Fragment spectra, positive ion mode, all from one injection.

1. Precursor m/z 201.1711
(201.1710,1.000)(C9H21N4O+ precursor) (114.0914,0.696)(C6H12NO+) (184.0428,0.158) (156.1132,0.144)(C7H14N3O+) (81.0701,0.121)(C6H9+) (184.1450,0.117)(C9H18N3O+) (131.1179,0.108)(C6H15N2O+) (113.1074,0.097)(C6H13N2+) (76.0396,0.063) (72.0811,0.061)(C4H10N+) (156.1384,0.061) (115.0866,0.056)(C5H11N2O+) (184.0967,0.053) (137.0962,0.045) (127.0391,0.042) (71.0607,0.041)(C3H7N2+) (154.0863,0.041) (85.0649,0.039)(C5H9O+)
Ion C9H21N4O+, likely [M+H]+ of C9H20N4O; structure open. Confidence 0.88. Retention 0.8 min.
Possible structures for C9H20N4O [M+H]+ (probability): CC(=O)NCCCCNC(=N)N(C)C (in silico) 7%; CCNC(=N)NCCCCNC(C)=O (in silico) 5%; not listed 88%

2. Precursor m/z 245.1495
(140.1070,1.000)(C8H14NO+) (84.0809,0.625)(C5H10N+) (132.0656,0.481)(C5H10NO3+) (86.0966,0.353)(C5H12N+) (245.1483,0.094)(C11H21N2O4+ precursor) (203.1391,0.082)(C9H19N2O3+) (129.1022,0.077)(C6H13N2O+) (227.1395,0.052)(C11H19N2O3+) (86.0602,0.050)(C4H8NO+) (157.1338,0.040)(C8H17N2O+)
Ion C11H21N2O4+, likely [M+H]+ of C11H20N2O4; structure open. Likely class: Carboxylic acids and derivatives. Confidence 0.94. Retention 0.9 min.
Possible structures for C11H20N2O4 [M+H]+ (probability): 2-acetamido-6-(propanoylamino)hexanoic acid, CCC(=O)NCCCCC(NC(C)=O)C(=O)O (in silico) 15%; CCC(=O)NC(CCCCNC(C)=O)C(=O)O (in silico) 3%; not listed 82%

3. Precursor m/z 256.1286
(151.0867,1.000)(C8H11N2O+) (168.1132,0.767)(C8H14N3O+) (210.1238,0.339)(C10H16N3O2+) (84.0809,0.334)(C5H10N+) (214.1187,0.116)(C9H16N3O3+) (165.0646,0.113) (208.0829,0.096) (238.1186,0.093)(C11H16N3O3+) (256.1287,0.083)(C11H18N3O4+ precursor) (238.0933,0.072) (175.1231,0.040)
Ion C11H18N3O4+, likely [M+H]+ of C11H17N3O4; structure open. Likely class: Carboxylic acids and derivatives. Confidence 0.97. Retention 0.9 min.
Possible structures for C11H17N3O4 [M+H]+ (probability): CC(=O)NC(CCCCNC(=O)CC#N)C(=O)O (in silico) 20%; [C-]#[N+]CC(=O)NCCCCC(NC(C)=O)C(=O)O (in silico) 3%; not listed 77%

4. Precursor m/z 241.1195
(161.1074,1.000)(C10H13N2+) (166.0724,0.473) (241.1190,0.445)(C11H17N2O4+ precursor) (144.0808,0.333)(C10H10N+) (134.0964,0.330)(C9H12N+) (178.0862,0.316)(C10H12NO2+) (152.0705,0.300)(C8H10NO2+) (223.1090,0.271) (70.0654,0.217)(C4H8N+) (132.0807,0.198)(C9H10N+) (130.0499,0.166)(C5H8NO3+) (196.0828,0.136) (224.0919,0.114)(C11H14NO4+) (95.0492,0.109)(C6H7O+) (151.1229,0.102)(C9H15N2+) (162.0914,0.100)(C10H12NO+) (165.0651,0.097)(C8H9N2O2+) (84.0809,0.089)(C5H10N+)
Ion formula C11H17N2O4+; adduct and structure open. Confidence 0.91. Retention 0.9 min.

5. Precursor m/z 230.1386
(85.0285,1.000)(C4H5O2+) (230.1386,0.387)(C11H20NO4+ precursor) (171.0651,0.227)(C8H11O4+) (84.0809,0.125)(C5H10N+) (60.0812,0.082)(C3H10N+) (130.0498,0.080)(C5H8NO3+) (84.0445,0.054)(C4H6NO+) (72.0811,0.051)(C4H10N+) (183.1127,0.047) (69.0338,0.043)(C4H5O+)
CAR 4:1, C11H19NO4, [M+H]+; acylcarnitine by its class-specific fragments. Retention 1.0 min.

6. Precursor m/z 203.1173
(186.0914,1.000)(C12H12NO+) (174.0914,0.420)(C11H12NO+) (160.0758,0.147)(C10H10NO+) (184.0427,0.080) (203.1178,0.065)(C12H15N2O+ precursor) (105.0335,0.060) (101.0598,0.047) (111.0441,0.042)
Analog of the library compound (COc1cc2c(cn1)C1NCCC1CC2); mass difference -2.0157, -H2. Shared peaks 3, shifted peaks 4. Ion C12H15N2O+, neutral C12H14N2O. The link is tentative. Retention 1.1 min.

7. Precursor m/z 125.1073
(125.1073,1.000)(C7H13N2+ precursor) (83.0605,0.153)(C4H7N2+) (84.9598,0.032) (69.0702,0.029)(C5H9+) (110.0838,0.027) (79.0544,0.024)(C6H7+) (97.0648,0.021) (107.0491,0.016) (96.0524,0.016) (111.0791,0.012) (109.0761,0.010)(C6H9N2+) (81.0701,0.009)(C6H9+) (70.0655,0.009)(C4H8N+) (55.0547,0.009)(C4H7+) (102.9703,0.008) (98.0601,0.008) (82.0653,0.007)(C5H8N+) (84.0809,0.007)(C5H10N+)
Ion formula C7H13N2+; adduct and structure open. Confidence 0.95. Retention 1.2 min.

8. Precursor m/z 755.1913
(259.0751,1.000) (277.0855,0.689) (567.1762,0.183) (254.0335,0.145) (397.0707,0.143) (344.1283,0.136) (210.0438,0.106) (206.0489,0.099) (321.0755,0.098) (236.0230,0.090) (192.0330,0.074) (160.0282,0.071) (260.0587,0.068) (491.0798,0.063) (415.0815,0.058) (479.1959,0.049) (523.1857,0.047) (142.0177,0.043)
No annotation. Retention 1.3 min.

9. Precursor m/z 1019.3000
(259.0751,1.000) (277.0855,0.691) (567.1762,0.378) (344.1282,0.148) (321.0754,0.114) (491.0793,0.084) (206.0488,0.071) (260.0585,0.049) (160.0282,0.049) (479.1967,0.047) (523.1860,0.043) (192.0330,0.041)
No annotation. Retention 1.5 min.

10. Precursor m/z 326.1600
(85.0285,1.000)(C4H5O2+) (326.1595,0.417)(C16H24NO6+ precursor) (137.0597,0.264)(C8H9O2+) (60.0813,0.136)(C3H10N+) (267.0861,0.074)(C13H15O6+)
Ion C16H24NO6+, likely [M+H]+ of C16H23NO6; structure open. Confidence 0.94. Retention 1.7 min.
Possible structures for C16H23NO6 [M+H]+ (probability): COc1cc(CC(=O)OC(CC(=O)[O-])C[N+](C)(C)C)ccc1O (in silico) 15%; not listed 85%

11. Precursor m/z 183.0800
(107.0491,1.000)(C7H7O+) (79.0544,0.151)(C6H7+) (108.0523,0.131)
Level 4: C13H11O+. Retention 1.8 min.

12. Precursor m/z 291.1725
(132.0841,1.000)(C6H14NS+) (84.0809,0.346)(C5H10N+) (291.1724,0.145)(C13H27N2O3S+ precursor) (85.0285,0.129)
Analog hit: Met-Leu | CSCCC(N)C(=O)NC(CC(C)C)C(=O)O | [M+H]+ | delta +28.0313 | +C2H4. 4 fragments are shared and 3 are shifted. Likely C13H26N2O3S, observed as [M+H]+. The formula is firmer than the structure. Retention 1.9 min.

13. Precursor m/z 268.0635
(250.0532,1.000)(C12H12NO3S+) (151.0754,0.268)(C9H11O2+) (222.0585,0.223)(C11H12NO2S+) (268.0635,0.198)(C12H14NO4S+ precursor) (208.0427,0.094)(C10H10NO2S+) (251.0563,0.060) (193.0859,0.056)(C11H13O3+)
Ion C12H14NO4S+, likely [M+H]+ of C12H13NO4S; structure open. Confidence 0.90. Retention 2.2 min.

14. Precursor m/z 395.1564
(335.1235,1.000)(C16H19N2O6+) (147.0917,0.838)(C9H11N2+) (378.1294,0.813)(C17H20N3O7+) (291.1335,0.688)(C15H19N2O4+) (175.0867,0.646)(C10H11N2O+) (173.1074,0.487)(C11H13N2+) (352.1505,0.442)(C16H22N3O6+) (219.0774,0.425)(C11H11N2O3+) (159.0918,0.412)(C10H11N2+) (217.0975,0.283)(C12H13N2O2+) (185.1068,0.198)(C12H13N2+) (189.1024,0.185)(C11H13N2O+) (247.1442,0.181)(C14H19N2O2+) (249.1237,0.162)(C13H17N2O3+) (218.0925,0.156)(C11H12N3O2+) (117.0546,0.151)(C5H9O3+) (177.0908,0.140) (178.0945,0.140)
Ion formula C17H23N4O7+; adduct and structure open. Confidence 0.93. Retention 2.4 min.

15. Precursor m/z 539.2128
(177.0910,1.000)(C11H13O2+) (163.0754,0.542)(C10H11O2+) (221.1173,0.197)(C13H17O3+) (137.0597,0.196)(C8H9O2+) (133.0648,0.067)(C9H9O+) (131.0491,0.057)(C9H7O+) (195.1015,0.051)(C11H15O3+)
Ion C26H35O12+, likely [M+H]+ of C26H34O12; structure open. Confidence 0.99. Retention 2.4 min.

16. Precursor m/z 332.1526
(133.1012,1.000)(C10H13+) (193.1224,0.466)(C12H17O2+) (147.1169,0.303)(C11H15+) (175.1119,0.145)(C12H15O+) (105.0700,0.137)(C8H9+) (91.0543,0.136)(C7H7+) (151.1118,0.124)(C10H15O+) (85.0286,0.121) (130.0500,0.114) (119.0856,0.113)(C9H11+) (122.0271,0.102) (211.1330,0.088) (93.0700,0.080)(C7H9+) (131.0856,0.075)(C10H11+) (137.0598,0.066)(C8H9O2+) (139.0753,0.057) (332.1531,0.055)(C15H26NO5S+ precursor) (109.1013,0.052)(C8H13+)
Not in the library, but it fragments like Methyl jasmonate (CCC=CCC1C(=O)CCC1CC(=O)OC) offset by +107.0041 = +C2H5NO2S. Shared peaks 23, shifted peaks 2. That gives C15H25NO5S ([M+H]+). The link is tentative. Retention 2.5 min.

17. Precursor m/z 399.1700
(195.0764,1.000)(C9H11N2O3+) (125.0709,0.333)(C6H9N2O+) (153.0659,0.195)(C7H9N2O2+) (222.0761,0.180)(C11H12NO4+) (353.1609,0.131)(C21H23NO4+•) (223.0947,0.067) (335.1499,0.060) (223.1463,0.059) (130.0651,0.050)(C9H8N+) (159.0918,0.046)(C10H11N2+)
Formula only (level 4): C22H23FN2O4, [M+H]+. Retention 2.5 min.

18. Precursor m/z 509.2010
(133.0648,1.000)(C9H9O+) (137.0597,0.564)(C8H9O2+) (297.1478,0.241)(C19H21O3+) (107.0491,0.224)(C7H7O+) (121.0648,0.130)(C8H9O+) (189.0910,0.102)(C12H13O2+) (265.1222,0.097)(C18H17O2+) (163.0754,0.065)(C10H11O2+) (145.0648,0.053)(C10H9O+) (141.0182,0.050)(C6H5O4+) (173.0962,0.045)(C12H13O+) (177.0910,0.043)(C11H13O2+)
Ion C25H33O11+, likely [M+H]+ of C25H32O11; structure open. Confidence 0.96. Retention 2.5 min.

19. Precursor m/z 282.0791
(264.0686,1.000)(C13H14NO3S+) (236.0740,0.615)(C12H14NO2S+) (282.0789,0.168)(C13H16NO4S+ precursor) (265.0717,0.050)
Ion formula probably C13H16NO4S+. Confidence 0.73. Retention 2.5 min.

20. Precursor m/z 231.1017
(137.0598,1.000)(C8H9O2+) (121.0648,0.619)(C8H9O+) (107.0492,0.523)(C7H7O+) (231.1014,0.167)(C14H15O3+ precursor) (125.0597,0.079)(C7H9O2+) (93.0699,0.073)(C7H9+) (91.0543,0.060)(C7H7+) (186.0914,0.056) (109.0648,0.054)(C7H9O+) (135.1168,0.049) (81.0701,0.048)(C6H9+)
Level 3: C14H14O3 | [M+H]+ | Dihydroresveratrol or isomer | Oc1ccc(CCc2cc(O)cc(O)c2)cc1. Belongs to Stilbenes. Retention 2.5 min.

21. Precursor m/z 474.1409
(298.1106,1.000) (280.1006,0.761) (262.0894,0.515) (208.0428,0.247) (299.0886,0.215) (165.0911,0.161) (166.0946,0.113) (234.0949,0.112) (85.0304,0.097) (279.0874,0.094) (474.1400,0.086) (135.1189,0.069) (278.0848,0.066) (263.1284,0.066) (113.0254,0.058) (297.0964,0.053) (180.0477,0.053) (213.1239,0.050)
No confident match or formula. Retention 2.6 min.

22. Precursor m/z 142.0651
(142.0652,1.000)(C10H8N+ precursor) (115.0542,0.640)(C9H7+) (79.0180,0.100) (88.0232,0.093) (95.0855,0.047) (83.0857,0.044) (100.1121,0.035) (116.0572,0.030)
Ion formula C10H8N+; adduct and structure open. Possibly formed in the source. Confidence 0.98. Retention 2.7 min.

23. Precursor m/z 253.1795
(149.1325,1.000)(C11H17+) (235.1691,0.655)(C15H23O2+) (189.1637,0.352)(C14H21+) (133.1011,0.223)(C10H13+) (235.1335,0.216) (217.1585,0.191)(C15H21O+) (93.0699,0.172)(C7H9+) (147.1168,0.169)(C11H15+) (175.1118,0.163)(C12H15O+) (173.1325,0.158) (69.0702,0.157)(C5H9+) (217.1230,0.154) (189.1275,0.152)(C13H17O+) (81.0700,0.151)(C6H9+) (107.0855,0.135)(C8H11+) (119.0855,0.115)(C9H11+) (95.0855,0.110)(C7H11+) (121.1012,0.098)(C9H13+)
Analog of parthenolide (C=C1C(=O)OC2C1CCC(C)=CCCC1(C)OC21); mass difference +4.0313, +H4. 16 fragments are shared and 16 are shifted. Formula C15H24O3, [M+H]+. The link is tentative. Retention 2.8 min.

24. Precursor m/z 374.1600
(207.1381,1.000)(C13H19O2+) (194.0812,0.755)(C10H12NO3+) (197.1171,0.507)(C11H17O3+) (85.0285,0.479)(C4H5O2+) (151.1119,0.471)(C10H15O+) (235.1328,0.348)(C14H19O3+) (147.1168,0.325)(C11H15+) (107.0855,0.313)(C8H11+) (93.0699,0.311)(C7H9+) (179.1066,0.308)(C11H15O2+) (152.0706,0.288)(C8H10NO2+) (133.1012,0.286)(C10H13+) (189.1274,0.284)(C13H17O+) (181.0860,0.272)(C10H13O3+) (135.1167,0.267)(C10H15+) (217.1226,0.260)(C14H17O2+) (374.1626,0.259)(C20H24NO6+ precursor) (81.0700,0.251)(C6H9+)
Ion formula C20H24NO6+; adduct and structure open. This ion alone may not settle the call. Confidence 0.92. Retention 2.8 min.

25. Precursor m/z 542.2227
(177.0910,1.000)(C11H13O2+) (193.0859,0.868)(C11H13O3+) (151.0754,0.558)(C9H11O2+) (167.0704,0.108)(C9H11O3+) (161.0598,0.054)(C10H9O2+) (145.0648,0.050)(C10H9O+)
Ion C25H36NO12+, likely [M+NH4]+ of C25H32O12; structure open. Confidence 0.99. Retention 2.8 min.

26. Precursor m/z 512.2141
(151.0754,1.000)(C9H11O2+) (163.0754,0.634)(C10H11O2+) (177.0910,0.493)(C11H13O2+) (137.0597,0.278)(C8H9O2+) (131.0491,0.053)(C9H7O+) (318.1158,0.049)
Ion C24H34NO11+, likely [M+NH4]+ of C24H30O11; structure open. Confidence 0.98. Retention 2.8 min.

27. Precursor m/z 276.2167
(60.0449,1.000)(C2H6NO+) (276.2166,0.968)(C14H30NO4+ precursor) (258.2061,0.676)(C14H28NO3+) (133.1011,0.546)(C10H13+) (161.0598,0.463) (222.1853,0.432)(C14H24NO+) (95.0855,0.411)(C7H11+) (240.1957,0.397)(C14H26NO2+) (81.0700,0.312)(C6H9+) (107.0855,0.185)(C8H11+) (147.1168,0.173)(C11H15+) (93.0699,0.164)(C7H9+) (70.0655,0.162)(C4H8N+) (121.1011,0.161)(C9H13+) (119.0855,0.157)(C9H11+) (193.1222,0.157) (135.1167,0.154)(C10H15+) (259.1343,0.141)
Ion C14H30NO4+, likely [M+H]+ of C14H29NO4; structure open. Confidence 0.92. Retention 2.8 min.

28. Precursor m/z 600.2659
(167.0703,1.000)(C9H11O3+) (389.1960,0.328)(C22H29O6+) (371.1855,0.301)(C22H27O5+) (177.0910,0.259)(C11H13O2+) (163.0754,0.199)(C10H11O2+) (151.0754,0.162)(C9H11O2+) (219.1018,0.102)(C13H15O3+) (165.0910,0.098)(C10H13O2+) (187.0752,0.075)(C12H11O2+) (217.1225,0.074)(C14H17O2+) (221.1172,0.069)(C13H17O3+) (339.1595,0.064) (131.0491,0.062)(C9H7O+) (203.1066,0.058)(C13H15O2+) (235.1328,0.050)(C14H19O3+) (191.1066,0.044)(C12H15O2+) (237.1121,0.044)(C13H17O4+) (181.0860,0.041)(C10H13O3+)
Ion C28H42NO13+, likely [M+NH4]+ of C28H38O13; structure open. Likely class: Lignan glycosides. Confidence 0.98. Retention 2.9 min.

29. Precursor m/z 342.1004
(324.0897,1.000)(C15H18NO5S+) (306.0788,0.355)(C15H16NO4S+) (246.0582,0.277)(C13H12NO2S+) (264.0686,0.223)(C13H14NO3S+) (278.0841,0.215)(C14H16NO3S+) (292.0632,0.123)(C14H14NO4S+) (218.0635,0.108)(C12H12NOS+) (296.0945,0.094)(C14H18NO4S+) (325.0927,0.074) (85.0285,0.073)(C4H5O2+) (250.0894,0.071)(C13H16NO2S+) (121.1012,0.069)(C9H13+) (137.0597,0.051)(C8H9O2+) (139.1117,0.041)(C9H15O+) (69.0702,0.041)(C5H9+)
Ion C15H20NO6S+, likely [M+H]+ of C15H19NO6S; structure open. Confidence 0.93. Retention 3.0 min.

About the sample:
Organism or sample type: Homo sapiens
Mass spectrometer: Q Exactive
Method: C18 positive ESI, Q Exactive
Extract: methanol
Clinical group: healthy
Material: urine
Project: Amerindians UrbanizationGradient
